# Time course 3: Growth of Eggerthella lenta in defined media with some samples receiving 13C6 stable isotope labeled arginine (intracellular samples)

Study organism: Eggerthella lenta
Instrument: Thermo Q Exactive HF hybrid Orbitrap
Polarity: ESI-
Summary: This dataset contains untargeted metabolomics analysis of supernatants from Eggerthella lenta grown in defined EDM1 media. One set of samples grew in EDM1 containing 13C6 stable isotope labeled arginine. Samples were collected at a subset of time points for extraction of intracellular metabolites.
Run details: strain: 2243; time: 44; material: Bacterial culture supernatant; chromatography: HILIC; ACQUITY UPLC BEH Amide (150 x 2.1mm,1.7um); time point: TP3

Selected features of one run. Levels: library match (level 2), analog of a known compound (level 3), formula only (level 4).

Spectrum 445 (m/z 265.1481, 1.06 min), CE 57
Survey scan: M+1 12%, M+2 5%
79.957 12, 96.960 100 <HO4S- loss of C12H24>, 265.148 75 <precursor>
Assignment: [M-H]- of C12H26O4S: Dodecyl sulfate, CCCCCCCCCCCCOS(=O)(=O)O, or an isomer much like it.
Structure candidates for C12H26O4S [M-H]-, most likely first: Dodecyl sulfate, CCCCCCCCCCCCOS(=O)(=O)O: 0.91 | none of these: 0.09

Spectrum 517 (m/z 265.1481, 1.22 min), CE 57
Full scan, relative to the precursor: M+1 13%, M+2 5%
79.957 13, 96.960 100 <HO4S- loss of C12H24>, 265.148 62 <precursor>
Assignment: [M-H]- of C12H26O4S: Dodecyl sulfate, CCCCCCCCCCCCOS(=O)(=O)O, or an isomer much like it.
Structure candidates for C12H26O4S [M-H]-, most likely first: Dodecyl sulfate, CCCCCCCCCCCCOS(=O)(=O)O: 0.91 | none of these: 0.09

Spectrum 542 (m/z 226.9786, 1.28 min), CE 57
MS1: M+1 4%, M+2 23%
61.988 5, 68.996 79 <CF3- loss of C3HF3O4>, 112.986 100 <C2F3O2- loss of C2HF3O2>, 180.831 4
Assignment: Composition C4HF6O4-; not identified further.

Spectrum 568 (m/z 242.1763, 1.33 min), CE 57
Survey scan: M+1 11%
68.996 11, 99.926 1, 103.920 4, 112.986 15, 115.920 2, 116.928 2, 181.160 16 <C12H21O- loss of CH3NO2>, 198.187 1 <C12H24NO- loss of CO2>, 212.911 2, 213.917 2, 215.934 1, 224.166 4 <C13H22NO2- loss of H2O>, 225.150 15 <C13H21O3- loss of NH3>, 242.176 100 <precursor>
Assignment: Ion C13H24NO3-, likely [M-H]- of C13H25NO3; structure open. Likely class: Fatty Acyls.
Structure candidates for C13H25NO3 [M-H]-, most likely first: 13-amino-13-oxotridecanoic acid, NC(=O)CCCCCCCCCCCC(=O)O (in silico): 0.19 | none of these: 0.81

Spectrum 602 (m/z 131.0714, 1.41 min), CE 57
59.014 100 <C2H3O2- loss of C4H8O>, 77.015 67, 85.067 55 <C5H9O- loss of CH2O2>, 100.926 66, 131.071 56 <precursor>
Assignment: Composition C6H11O3-; not identified further.

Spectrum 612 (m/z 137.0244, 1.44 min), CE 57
92.920 8, 93.035 100 <C6H5O- loss of CO2>, 93.046 23, 108.899 6, 126.141 5, 137.025 20 <precursor>
Assignment: Composition C7H5O3-; not identified further.

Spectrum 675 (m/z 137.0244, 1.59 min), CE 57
92.920 13, 93.035 100 <C6H5O- loss of CO2>, 93.046 25, 100.978 6, 108.900 8, 113.877 6, 137.025 16 <precursor>
Assignment: Composition C7H5O3-; not identified further.

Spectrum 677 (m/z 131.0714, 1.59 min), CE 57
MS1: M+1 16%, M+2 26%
84.008 18, 85.066 100 <C5H9O- loss of CH2O2>, 93.992 17, 98.038 22, 131.071 76 <precursor>
Assignment: Composition C6H11O3-; not identified further.

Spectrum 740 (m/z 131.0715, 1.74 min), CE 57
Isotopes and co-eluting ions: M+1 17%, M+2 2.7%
69.035 11 <C4H5O- loss of C2H6O2>, 85.066 100 <C5H9O- loss of CH2O2>, 113.061 4 <C6H9O2- loss of H2O>, 131.071 51 <precursor>
Assignment: Composition C6H11O3-; not identified further. Likely class: Fatty Acyls.

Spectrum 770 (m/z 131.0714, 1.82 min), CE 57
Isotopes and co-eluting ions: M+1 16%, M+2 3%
69.035 10 <C4H5O- loss of C2H6O2>, 85.066 100 <C5H9O- loss of CH2O2>, 86.070 4, 131.072 57 <precursor>
Assignment: Composition C6H11O3-; not identified further. Likely class: Fatty Acyls.

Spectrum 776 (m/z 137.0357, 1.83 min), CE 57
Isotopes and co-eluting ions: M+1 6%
66.035 6 <C4H4N- loss of C2HNO2>, 92.920 4, 93.046 100 <C5H5N2- loss of CO2>, 108.900 4, 137.036 11 <precursor>
Assignment: Ion C6H5N2O2-, likely [M-H]- of C6H6N2O2; structure open.
Structure candidates for C6H6N2O2 [M-H]-, most likely first: Urocanic acid, O=C(O)C=Cc1cnc[nH]1: 0.14 | 2-aminonicotinic acid, Nc1ncccc1C(=O)O: 0.06 | 2-(2H-pyrimidin-5-ylidene)acetic acid, O=C(O)C=C1C=NCN=C1: 0.05 | 1H-1,4-diazepine-2-carboxylic acid, O=C(O)C1=CN=CC=CN1: 0.04 | none of these: 0.71

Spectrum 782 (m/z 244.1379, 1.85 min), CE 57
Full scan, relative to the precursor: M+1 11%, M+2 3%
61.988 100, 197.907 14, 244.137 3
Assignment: No confident match or formula.

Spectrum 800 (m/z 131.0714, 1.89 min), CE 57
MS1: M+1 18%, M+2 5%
69.035 18 <C4H5O- loss of C2H6O2>, 85.066 100 <C5H9O- loss of CH2O2>, 100.926 8, 131.072 59 <precursor>
Assignment: Composition C6H11O3-; not identified further.

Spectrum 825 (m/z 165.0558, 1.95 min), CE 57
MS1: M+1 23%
72.993 28 <C2HO3- loss of C7H8>, 73.997 3, 101.040 8 <C8H5- loss of CH2O2 + H2O>, 117.035 5 <C8H5O- loss of CH4O2>, 119.050 31 <C8H7O- loss of CH2O2>, 121.029 4, 147.045 100 <C9H7O2- loss of H2O>, 148.049 10, 165.056 45 <precursor>
Assignment: Neutral formula C9H10O3 ([M-H]-); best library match 3-phenyllactic acid, SMILES O=C(O)C(O)Cc1ccccc1.

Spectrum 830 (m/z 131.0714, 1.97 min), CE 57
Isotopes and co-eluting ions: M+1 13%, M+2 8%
69.035 22 <C4H5O- loss of C2H6O2>, 85.066 100 <C5H9O- loss of CH2O2>, 96.134 15, 131.072 42 <precursor>
Assignment: Composition C6H11O3-; not identified further.

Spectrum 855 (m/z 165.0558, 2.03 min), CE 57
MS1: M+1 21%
59.955 4, 61.988 16, 72.993 30 <C2HO3- loss of C7H8>, 89.926 14, 91.921 7, 98.069 4, 101.040 5 <C8H5- loss of CH2O2 + H2O>, 117.035 4 <C8H5O- loss of CH4O2>, 119.050 38 <C8H7O- loss of CH2O2>, 121.030 4 <C7H5O2- loss of C2H4O>, 126.142 4, 147.045 100 <C9H7O2- loss of H2O>, 148.049 12, 165.055 39 <precursor>
Assignment: Composition C9H9O3-; not identified further.

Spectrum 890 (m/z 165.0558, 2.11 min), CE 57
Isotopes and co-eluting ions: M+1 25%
56.979 6, 61.988 28, 72.993 29 <C2HO3- loss of C7H8>, 89.926 25, 101.040 10 <C8H5- loss of CH2O2 + H2O>, 119.050 30 <C8H7O- loss of CH2O2>, 119.924 7, 147.045 100 <C9H7O2- loss of H2O>, 148.049 16, 165.056 31 <precursor>
Assignment: Composition C9H9O3-; not identified further.

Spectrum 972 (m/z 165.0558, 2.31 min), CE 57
61.988 15, 72.993 37 <C2HO3- loss of C7H8>, 89.926 20, 91.118 12, 116.863 14, 119.050 36 <C8H7O- loss of CH2O2>, 121.030 21 <C7H5O2- loss of C2H4O>, 147.045 100 <C9H7O2- loss of H2O>, 165.056 43 <precursor>
Assignment: Composition C9H9O3-; not identified further.

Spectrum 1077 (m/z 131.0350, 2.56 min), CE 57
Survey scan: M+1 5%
64.000 12, 83.984 13, 85.066 16, 87.045 100 <C4H7O2- loss of CO2>, 131.035 13 <precursor>
Assignment: Ion C5H7O4-, likely [M-H]- of C5H8O4; structure open.
Structure candidates for C5H8O4 [M-H]-, most likely first: 2-hydroxy-2-methyl-3-oxobutanoic acid, CC(=O)C(C)(O)C(=O)O: 0.07 | 5-hydroxy-3-oxopentanoic acid, O=C(O)CC(=O)CCO: 0.06 | Glutaric acid, O=C(O)CCCC(=O)O: 0.05 | none of these: 0.82

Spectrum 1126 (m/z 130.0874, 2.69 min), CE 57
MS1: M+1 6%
61.988 10, 86.061 18 <C4H8NO- loss of C2H4O>, 87.045 47 <C4H7O2- loss of C2H5N>, 87.058 11, 99.926 25, 115.920 13, 130.087 100 <precursor>
Assignment: Composition C6H12NO2-; not identified further.

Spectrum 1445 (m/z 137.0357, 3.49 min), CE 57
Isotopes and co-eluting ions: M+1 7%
66.035 5 <C4H4N- loss of C2HNO2>, 92.920 6, 93.046 100 <C5H5N2- loss of CO2>, 108.900 8, 137.035 11 <precursor>
Assignment: Ion C6H5N2O2-, likely [M-H]- of C6H6N2O2; structure open.
Structure candidates for C6H6N2O2 [M-H]-, most likely first: Urocanic acid, O=C(O)C=Cc1cnc[nH]1: 0.12 | 2-aminonicotinic acid, Nc1ncccc1C(=O)O: 0.06 | 2-(2H-pyrimidin-5-ylidene)acetic acid, O=C(O)C=C1C=NCN=C1: 0.05 | 1H-1,4-diazepine-2-carboxylic acid, O=C(O)C1=CN=CC=CN1: 0.04 | none of these: 0.73

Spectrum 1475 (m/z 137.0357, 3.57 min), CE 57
92.920 18, 93.035 14, 93.046 100 <C5H5N2- loss of CO2>, 108.900 20, 137.036 13 <precursor>
Assignment: Composition C6H5N2O2-; not identified further.

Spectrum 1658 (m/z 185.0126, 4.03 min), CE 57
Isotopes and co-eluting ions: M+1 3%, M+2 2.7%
59.014 5 <C2H3O2- loss of C2H6O4S>, 61.988 8, 79.957 22, 80.965 3, 95.952 4, 96.960 100 <HO4S- loss of C4H8O2>, 122.976 7 <C2H3O4S- loss of C2H6O2>, 139.873 7, 139.903 3, 140.900 4, 156.894 3, 157.883 13, 185.013 99 <precursor>
Assignment: Ion C4H9O6S-, likely [M-H]- of C4H10O6S; structure open. Likely class: Organic sulfuric acids and derivatives.
Structure candidates for C4H10O6S [M-H]-, most likely first: 2-(2-hydroxyethoxy)ethyl hydrogen sulfate, O=S(=O)(O)OCCOCCO (in silico): 0.20 | none of these: 0.80

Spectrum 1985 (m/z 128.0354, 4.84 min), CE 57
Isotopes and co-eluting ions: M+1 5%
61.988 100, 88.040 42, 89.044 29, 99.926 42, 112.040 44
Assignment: Composition C5H6NO3-; not identified further.

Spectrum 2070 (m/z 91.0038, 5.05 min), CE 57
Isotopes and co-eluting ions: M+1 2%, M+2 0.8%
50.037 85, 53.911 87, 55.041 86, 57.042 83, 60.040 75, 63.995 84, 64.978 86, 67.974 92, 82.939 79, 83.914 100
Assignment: Unassigned.

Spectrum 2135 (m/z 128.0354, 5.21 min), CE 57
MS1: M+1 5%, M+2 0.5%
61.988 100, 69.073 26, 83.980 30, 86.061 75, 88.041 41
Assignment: Composition C5H6NO3-; not identified further.

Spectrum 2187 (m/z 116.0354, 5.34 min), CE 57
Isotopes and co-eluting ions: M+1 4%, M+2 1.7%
72.046 30 <C3H6NO- loss of CO2>, 73.029 100 <C3H5O2- loss of HNCO>, 88.041 5 <C3H6NO2- loss of CO>, 89.015 21, 98.025 48 <C4H4NO2- loss of H2O>, 99.009 12 <C4H3O3- loss of NH3>, 99.926 95, 112.861 5, 116.035 28 <precursor>
Assignment: Composition C4H6NO3-; not identified further.

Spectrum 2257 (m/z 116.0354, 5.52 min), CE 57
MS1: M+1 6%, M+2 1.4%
70.030 6 <C3H4NO- loss of CH2O2>, 72.045 42 <C3H6NO- loss of CO2>, 73.030 100 <C3H5O2- loss of HNCO>, 88.041 6 <C3H6NO2- loss of CO>, 89.014 17, 98.025 62 <C4H4NO2- loss of H2O>, 99.009 15 <C4H3O3- loss of NH3>, 99.926 74, 116.035 30 <precursor>
Assignment: Composition C4H6NO3-; not identified further.

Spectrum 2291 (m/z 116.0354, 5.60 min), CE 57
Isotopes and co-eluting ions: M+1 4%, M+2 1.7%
53.004 3, 59.068 4, 72.046 35 <C3H6NO- loss of CO2>, 73.030 100 <C3H5O2- loss of HNCO>, 89.014 16, 98.025 46 <C4H4NO2- loss of H2O>, 99.008 11 <C4H3O3- loss of NH3>, 99.926 84, 116.035 24 <precursor>
Assignment: Composition C4H6NO3-; not identified further.

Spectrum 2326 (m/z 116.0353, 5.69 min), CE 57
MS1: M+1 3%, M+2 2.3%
70.030 5 <C3H4NO- loss of CH2O2>, 72.045 32 <C3H6NO- loss of CO2>, 73.030 100 <C3H5O2- loss of HNCO>, 88.041 4 <C3H6NO2- loss of CO>, 89.014 11, 90.970 4, 98.025 55 <C4H4NO2- loss of H2O>, 99.009 14 <C4H3O3- loss of NH3>, 99.926 81, 104.901 3, 116.035 25 <precursor>
Assignment: Composition C4H6NO3-; not identified further.
